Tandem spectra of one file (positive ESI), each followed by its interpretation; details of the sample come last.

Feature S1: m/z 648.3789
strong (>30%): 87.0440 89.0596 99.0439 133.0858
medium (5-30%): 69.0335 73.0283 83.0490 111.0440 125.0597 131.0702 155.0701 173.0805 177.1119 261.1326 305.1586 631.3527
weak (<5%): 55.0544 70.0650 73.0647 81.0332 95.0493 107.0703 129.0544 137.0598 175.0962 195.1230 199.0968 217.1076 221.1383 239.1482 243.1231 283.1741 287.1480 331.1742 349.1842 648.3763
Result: C28H58NO15+; most likely C28H54O15 as [M+NH4]+. No structure assigned. (p = 0.96). Eluted at 258 s.
Peak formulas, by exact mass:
  648.3763 C28H58NO15+ (precursor)
  631.3527 C28H55O15+ (loss of NH3)
  305.1586 C14H25O7+
  287.1480 C14H23O6+
  283.1741 C12H27O7+
  261.1326 C12H21O6+
  243.1231 C12H19O5+
  239.1482 C10H23O6+
  217.1076 C10H17O5+
  199.0968 C10H15O4+
  177.1119 C8H17O4+
  173.0805 C8H13O4+
  155.0701 C8H11O3+
  137.0598 C8H9O2+
  133.0858 C6H13O3+
  131.0702 C6H11O3+
  125.0597 C7H9O2+
  111.0440 C6H7O2+
  107.0703 C4H11O3+
  99.0439 C5H7O2+
  95.0493 C6H7O+
  89.0596 C4H9O2+
  87.0440 C4H7O2+
  83.0490 C5H7O+
  81.0332 C5H5O+
  73.0283 C3H5O2+
  69.0335 C4H5O+
Chance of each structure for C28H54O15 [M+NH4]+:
  OCCOCCOCCOCCOCCOCCOC1COC2C(OCCOCCOCCOCCOCCO)COC12 (in silico) (14%)
  none of these (86%)

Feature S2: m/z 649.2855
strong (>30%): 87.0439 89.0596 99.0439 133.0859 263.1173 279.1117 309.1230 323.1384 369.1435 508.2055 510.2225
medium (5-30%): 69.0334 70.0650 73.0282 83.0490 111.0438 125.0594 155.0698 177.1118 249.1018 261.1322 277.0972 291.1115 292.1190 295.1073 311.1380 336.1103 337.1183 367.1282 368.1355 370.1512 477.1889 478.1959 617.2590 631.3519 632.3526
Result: The ion is C34H41N4O9+. Another ion of the same compound would help confirm this. (p = 0.92). Eluted at 261 s.
Peak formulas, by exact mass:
  617.2590 C33H37N4O8+ (loss of CH4O)
  510.2225 C27H32N3O7+ (loss of C7H9NO2)
  508.2055 C27H30N3O7+ (loss of C7H11NO2)
  478.1959 C26H28N3O6+ (loss of C8H13NO3)
  477.1889 C28H29O7+ (loss of C6H12N4O2)
  370.1512 C20H22N2O5+•
  369.1435 C20H21N2O5+
  368.1355 C20H20N2O5+•
  367.1282 C20H19N2O5+
  337.1183 C19H17N2O4+
  336.1103 C19H16N2O4+•
  323.1384 C19H19N2O3+
  311.1380 C18H19N2O3+
  309.1230 C18H17N2O3+
  295.1073 C17H15N2O3+
  291.1115 C18H15N2O2+
  279.1117 C17H15N2O2+
  277.0972 C17H13N2O2+
  263.1173 C17H15N2O+
  261.1322 C12H21O6+
  249.1018 C16H13N2O+
  155.0698 C8H11O3+
  125.0594 C7H9O2+
  111.0438 C6H7O2+
  99.0439 C5H7O2+
  87.0439 C4H7O2+
  83.0490 C5H7O+
  73.0282 C3H5O2+
  70.0650 C4H8N+
  69.0334 C4H5O+

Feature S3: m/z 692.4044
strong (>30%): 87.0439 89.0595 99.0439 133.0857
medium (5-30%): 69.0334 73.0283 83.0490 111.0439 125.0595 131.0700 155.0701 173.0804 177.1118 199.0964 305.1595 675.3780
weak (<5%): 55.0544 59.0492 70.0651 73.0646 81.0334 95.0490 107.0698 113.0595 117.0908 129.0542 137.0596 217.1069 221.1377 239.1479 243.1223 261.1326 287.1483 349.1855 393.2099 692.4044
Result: C30H62NO16+; most likely C30H58O16 as [M+NH4]+. No structure assigned. (p = 0.97). Eluted at 262 s.
Peak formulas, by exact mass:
  692.4044 C30H62NO16+ (precursor)
  675.3780 C30H59O16+ (loss of NH3)
  305.1595 C14H25O7+
  199.0964 C10H15O4+
  177.1118 C8H17O4+
  173.0804 C8H13O4+
  155.0701 C8H11O3+
  137.0596 C8H9O2+
  133.0857 C6H13O3+
  131.0700 C6H11O3+
  125.0595 C7H9O2+
  111.0439 C6H7O2+
  107.0698 C4H11O3+
  99.0439 C5H7O2+
  89.0595 C4H9O2+
  87.0439 C4H7O2+
  83.0490 C5H7O+
  81.0334 C5H5O+
  73.0283 C3H5O2+
  69.0334 C4H5O+
  55.0544 C4H7+

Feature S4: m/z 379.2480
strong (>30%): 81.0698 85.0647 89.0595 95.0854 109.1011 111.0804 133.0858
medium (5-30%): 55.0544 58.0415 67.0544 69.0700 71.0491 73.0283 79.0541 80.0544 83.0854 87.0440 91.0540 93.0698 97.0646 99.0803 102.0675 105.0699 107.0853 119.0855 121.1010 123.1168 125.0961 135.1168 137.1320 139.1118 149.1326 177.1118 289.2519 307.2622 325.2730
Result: Ion formula probably C22H35O5+. (p = 0.80). Eluted at 277 s.
Peak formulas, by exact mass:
  307.2622 C20H35O2+ (loss of C2O3)
  289.2519 C20H33O+ (loss of C2H2O4)
  149.1326 C11H17+
  139.1118 C9H15O+
  137.1320 C10H17+
  135.1168 C10H15+
  125.0961 C8H13O+
  123.1168 C9H15+
  121.1010 C9H13+
  119.0855 C9H11+
  111.0804 C7H11O+
  109.1011 C8H13+
  107.0853 C8H11+
  105.0699 C8H9+
  99.0803 C6H11O+
  97.0646 C6H9O+
  95.0854 C7H11+
  93.0698 C7H9+
  91.0540 C7H7+
  87.0440 C4H7O2+
  85.0647 C5H9O+
  83.0854 C6H11+
  81.0698 C6H9+
  79.0541 C6H7+
  73.0283 C3H5O2+
  71.0491 C4H7O+
  69.0700 C5H9+
  67.0544 C5H7+
  55.0544 C4H7+

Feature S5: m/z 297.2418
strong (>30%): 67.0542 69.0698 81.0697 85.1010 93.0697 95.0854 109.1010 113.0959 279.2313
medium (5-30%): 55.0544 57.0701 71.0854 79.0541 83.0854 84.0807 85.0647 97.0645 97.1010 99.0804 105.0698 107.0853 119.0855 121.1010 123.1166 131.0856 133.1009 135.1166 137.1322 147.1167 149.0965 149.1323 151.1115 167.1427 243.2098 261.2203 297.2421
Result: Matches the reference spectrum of FA 18:1;O2: C18H34O4, ion [M+H-H2O]+. Ambiguous: 8-hydroxy-8-(3-octyloxiran-2-yl)octanoic acid fits too. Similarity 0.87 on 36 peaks. Eluted at 341 s.
Peak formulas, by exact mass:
  297.2421 C18H33O3+ (precursor)
  279.2313 C18H31O2+ (loss of H2O)
  261.2203 C18H29O+ (loss of 2 H2O)
  243.2098 C18H27+ (loss of 3 H2O)
  167.1427 C11H19O+ (loss of C7H14O2)
  151.1115 C10H15O+ (loss of C8H18O2)
  149.1323 C11H17+ (loss of C7H16O3)
  147.1167 C11H15+ (loss of C7H18O3)
  137.1322 C10H17+ (loss of C8H16O3)
  135.1166 C10H15+ (loss of C8H18O3)
  133.1009 C10H13+ (loss of C8H20O3)
  131.0856 C10H11+ (loss of C8H22O3)
  123.1166 C9H15+ (loss of C9H18O3)
  121.1010 C9H13+ (loss of C9H20O3)
  119.0855 C9H11+ (loss of C9H22O3)
  113.0959 C7H13O+ (loss of C11H20O2)
  109.1010 C8H13+ (loss of C10H20O3)
  107.0853 C8H11+ (loss of C10H22O3)
  105.0698 C8H9+ (loss of C10H24O3)
  99.0804 C6H11O+ (loss of C12H22O2)
  97.1010 C7H13+
  95.0854 C7H11+
  93.0697 C7H9+
  85.1010 C6H13+
  83.0854 C6H11+
  81.0697 C6H9+
  79.0541 C6H7+
  71.0854 C5H11+
  69.0698 C5H9+
  67.0542 C5H7+
  57.0701 C4H9+
  55.0544 C4H7+

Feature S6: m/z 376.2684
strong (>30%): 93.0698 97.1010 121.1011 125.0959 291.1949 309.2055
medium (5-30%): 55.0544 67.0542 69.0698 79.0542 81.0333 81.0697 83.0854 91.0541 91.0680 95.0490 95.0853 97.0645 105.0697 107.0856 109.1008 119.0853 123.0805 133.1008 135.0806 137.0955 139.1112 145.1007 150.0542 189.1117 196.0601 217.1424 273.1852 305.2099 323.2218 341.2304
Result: C19H38NO6+; most likely C19H34O6 as [M+NH4]+. No structure assigned. (p = 0.98). Eluted at 371 s.
Peak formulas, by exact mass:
  341.2304 C19H33O5+ (loss of H2O + NH3)
  323.2218 C19H31O4+ (loss of 2 H2O + NH3)
  309.2055 C18H29O4+ (loss of CH9NO2)
  305.2099 C19H29O3+ (loss of H9NO3)
  291.1949 C18H27O3+ (loss of CH11NO3)
  273.1852 C18H25O2+ (loss of CH13NO4)
  217.1424 C11H21O4+ (loss of C8H17NO2)
  189.1117 C9H17O4+ (loss of C10H21NO2)
  150.0542 C8H8NO2+
  145.1007 C11H13+
  139.1112 C9H15O+
  137.0955 C9H13O+
  135.0806 C9H11O+
  133.1008 C10H13+
  125.0959 C8H13O+
  123.0805 C8H11O+
  121.1011 C9H13+
  119.0853 C9H11+
  109.1008 C8H13+
  107.0856 C8H11+
  105.0697 C8H9+
  97.1010 C7H13+
  97.0645 C6H9O+
  95.0853 C7H11+
  95.0490 C6H7O+
  93.0698 C7H9+
  91.0541 C7H7+
  83.0854 C6H11+
  81.0697 C6H9+
  81.0333 C5H5O+
  79.0542 C6H7+
  69.0698 C5H9+
  67.0542 C5H7+
  55.0544 C4H7+

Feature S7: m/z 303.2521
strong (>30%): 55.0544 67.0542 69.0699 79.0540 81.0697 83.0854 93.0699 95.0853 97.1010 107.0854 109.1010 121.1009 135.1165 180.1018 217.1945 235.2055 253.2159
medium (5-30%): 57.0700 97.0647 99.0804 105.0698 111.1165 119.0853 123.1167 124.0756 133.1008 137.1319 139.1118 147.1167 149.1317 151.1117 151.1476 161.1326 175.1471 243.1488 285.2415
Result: C17H35O4+; most likely C17H34O4 as [M+H]+. No structure assigned. (p = 0.92). Eluted at 380 s.
Peak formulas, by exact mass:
  285.2415 C17H33O3+ (loss of H2O)
  253.2159 C16H29O2+ (loss of CH6O2)
  235.2055 C16H27O+ (loss of CH8O3)
  217.1945 C16H25+ (loss of CH10O4)
  161.1326 C12H17+ (loss of C5H18O4)
  151.1476 C11H19+ (loss of C6H16O4)
  151.1117 C10H15O+ (loss of C7H20O3)
  149.1317 C11H17+ (loss of C6H18O4)
  147.1167 C11H15+ (loss of C6H20O4)
  139.1118 C9H15O+ (loss of C8H20O3)
  137.1319 C10H17+ (loss of C7H18O4)
  135.1165 C10H15+ (loss of C7H20O4)
  133.1008 C10H13+ (loss of C7H22O4)
  123.1167 C9H15+ (loss of C8H20O4)
  121.1009 C9H13+ (loss of C8H22O4)
  119.0853 C9H11+ (loss of C8H24O4)
  111.1165 C8H15+ (loss of C9H20O4)
  109.1010 C8H13+ (loss of C9H22O4)
  107.0854 C8H11+ (loss of C9H24O4)
  105.0698 C8H9+ (loss of C9H26O4)
  99.0804 C6H11O+
  97.1010 C7H13+
  97.0647 C6H9O+
  95.0853 C7H11+
  93.0699 C7H9+
  83.0854 C6H11+
  81.0697 C6H9+
  79.0540 C6H7+
  69.0699 C5H9+
  67.0542 C5H7+
  57.0700 C4H9+
  55.0544 C4H7+
Chance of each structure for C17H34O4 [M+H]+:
  methyl 9,16-dihydroxyhexadecanoate, COC(=O)CCCCCCCC(O)CCCCCCCO (15%)
  methyl 10,16-dihydroxyhexadecanoate, COC(=O)CCCCCCCCC(O)CCCCCCO (10%)
  methyl 8,16-dihydroxyhexadecanoate, COC(=O)CCCCCCC(O)CCCCCCCCO (4%)
  none of these (71%)

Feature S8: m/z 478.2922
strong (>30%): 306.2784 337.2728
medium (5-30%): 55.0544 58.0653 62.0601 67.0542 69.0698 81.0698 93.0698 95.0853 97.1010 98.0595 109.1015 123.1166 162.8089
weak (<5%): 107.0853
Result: lysophosphatidylethanolamine; LPE 18:2; C23H44NO7P; [M+H]+. Double-bond position and branching are not determined. Eluted at 488 s.
Peak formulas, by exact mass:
  337.2728 C21H37O3+ (loss of C2H8NO4P)
  306.2784 C20H36NO+ (loss of C3H9O6P)
  123.1166 C9H15+
  109.1015 C8H13+
  107.0853 C8H11+
  98.0595 C5H8NO+
  97.1010 C7H13+
  95.0853 C7H11+
  93.0698 C7H9+
  81.0698 C6H9+
  69.0698 C5H9+
  67.0542 C5H7+
  62.0601 C2H8NO+
  58.0653 C3H8N+
  55.0544 C4H7+

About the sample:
Source: Mus musculus
Mass spectrometer: Q Exactive
Study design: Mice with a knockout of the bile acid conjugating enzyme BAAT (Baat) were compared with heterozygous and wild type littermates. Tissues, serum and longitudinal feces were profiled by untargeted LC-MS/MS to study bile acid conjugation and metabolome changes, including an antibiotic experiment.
Extract: 70% methanol
Genotype: wild type
Material: feces
Data set: BAAT knockout mouse metabolome
